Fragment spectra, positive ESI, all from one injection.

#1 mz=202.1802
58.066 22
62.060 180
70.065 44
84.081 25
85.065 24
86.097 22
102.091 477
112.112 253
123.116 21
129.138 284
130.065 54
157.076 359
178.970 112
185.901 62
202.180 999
Composition C11H24NO2+; not identified further. tR 24 s.
Peak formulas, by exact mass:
58.066 C3H8N+ loss of C8H16O2
62.060 C2H8NO+ loss of C9H16O
70.065 C4H8N+ loss of C7H16O2
84.081 C5H10N+ loss of C6H14O2
85.065 C5H9O+ loss of C6H15NO
86.097 C5H12N+ loss of C6H12O2
102.091 C5H12NO+ loss of C6H12O
112.112 C7H14N+ loss of C4H10O2
123.116 C9H15+ loss of C2H9NO2
202.180 C11H24NO2+ precursor
Structure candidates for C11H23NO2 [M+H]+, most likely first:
4-Hydroxy-1-(2-hydroxyethyl)-2,2,6,6-tetramethylpiperidine, CC1(C)CC(O)CC(C)(C)N1CCO 0.41
none of these 0.59

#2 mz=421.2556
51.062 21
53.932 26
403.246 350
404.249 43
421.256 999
Composition C22H38NaO6+; not identified further. tR 259 s.
Peak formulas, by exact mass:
403.246 C22H36NaO5+ loss of H2O
421.256 C22H38NaO6+ precursor
Structure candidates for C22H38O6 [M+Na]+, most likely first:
CCCCCCOCC(O)C=CC1C(O)CC(O)C1CC=CCCCC(=O)O 0.14
none of these 0.86

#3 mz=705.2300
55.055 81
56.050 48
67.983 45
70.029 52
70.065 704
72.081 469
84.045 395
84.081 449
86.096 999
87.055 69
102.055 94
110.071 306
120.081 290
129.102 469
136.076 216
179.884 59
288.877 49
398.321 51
Level 4: C24H40N4O20 | [M+H]+. tR 263 s.
Peak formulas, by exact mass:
55.055 C4H7+
56.050 C3H6N+
70.029 C3H4NO+
70.065 C4H8N+
72.081 C4H10N+
84.045 C4H6NO+
84.081 C5H10N+
86.096 C5H12N+
87.055 C3H7N2O+
102.055 C4H8NO2+
110.071 C5H8N3+
120.081 C8H10N+
129.102 C6H13N2O+
136.076 C8H10NO+

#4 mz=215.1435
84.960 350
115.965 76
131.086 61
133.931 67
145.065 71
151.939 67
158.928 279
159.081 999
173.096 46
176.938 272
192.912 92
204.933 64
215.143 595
Composition C15H19O+; not identified further. Possibly formed in the source. tR 306 s.
Peak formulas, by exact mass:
131.086 C10H11+ loss of C5H8O
145.065 C10H9O+ loss of C5H10
159.081 C11H11O+ loss of C4H8
173.096 C12H13O+ loss of C3H6
215.143 C15H19O+ precursor

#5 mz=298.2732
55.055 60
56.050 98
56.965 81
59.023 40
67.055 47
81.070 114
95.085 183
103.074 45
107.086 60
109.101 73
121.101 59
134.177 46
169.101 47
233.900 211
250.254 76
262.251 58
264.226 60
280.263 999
Composition C18H36NO2+; not identified further. Another ion of the same compound would help confirm this. tR 328 s.
Peak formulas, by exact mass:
55.055 C4H7+
56.050 C3H6N+
67.055 C5H7+
81.070 C6H9+
95.085 C7H11+
107.086 C8H11+ loss of C10H25NO2
109.101 C8H13+ loss of C10H23NO2
121.101 C9H13+ loss of C9H23NO2
250.254 C17H32N+ loss of CH4O2
280.263 C18H34NO+ loss of H2O

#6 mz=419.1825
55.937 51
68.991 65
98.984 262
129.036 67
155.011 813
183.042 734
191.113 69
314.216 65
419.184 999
Composition C24H28NaO5+; not identified further. Another ion of the same compound would help confirm this. tR 407 s.
Peak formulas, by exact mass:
183.042 C10H8NaO2+
419.184 C24H28NaO5+ precursor

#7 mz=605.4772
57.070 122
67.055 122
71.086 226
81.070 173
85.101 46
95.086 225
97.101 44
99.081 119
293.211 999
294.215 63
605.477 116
Tentative composition C37H65O6+. tR 683 s.
Peak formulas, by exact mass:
57.070 C4H9+
67.055 C5H7+
71.086 C5H11+
81.070 C6H9+
85.101 C6H13+
95.086 C7H11+
97.101 C7H13+
99.081 C6H11O+
293.211 C18H29O3+
605.477 C37H65O6+ precursor

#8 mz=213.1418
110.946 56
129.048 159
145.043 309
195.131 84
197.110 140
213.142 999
No annotation. tR 702 s.

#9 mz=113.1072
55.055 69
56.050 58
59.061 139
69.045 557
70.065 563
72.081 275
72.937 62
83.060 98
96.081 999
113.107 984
Ion C6H13N2+, likely [M+H]+ of C6H12N2; structure open. tR 703 s.
Peak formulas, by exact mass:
55.055 C4H7+ loss of C2H6N2
56.050 C3H6N+ loss of C3H7N
59.061 C2H7N2+ loss of C4H6
69.045 C3H5N2+ loss of C3H8
70.065 C4H8N+ loss of C2H5N
72.081 C4H10N+ loss of C2H3N
83.060 C4H7N2+ loss of C2H6
96.081 C6H10N+ loss of NH3
113.107 C6H13N2+ precursor
Structure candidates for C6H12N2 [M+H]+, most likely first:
2,4,5-trimethyl-2,3-dihydro-1H-imidazole, CC1=C(C)NC(C)N1 0.06
5,6-dimethyl-1,2,3,6-tetrahydropyrazine, CC1=NCCNC1C 0.06
none of these 0.88

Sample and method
Source: Mus musculus
Instrument: Q Exactive
Preparation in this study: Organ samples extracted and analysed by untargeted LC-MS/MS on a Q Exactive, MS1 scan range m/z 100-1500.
Run details: material: lung; sex: female
Data set: ABX 3D Mouse Plates 22-28
Repository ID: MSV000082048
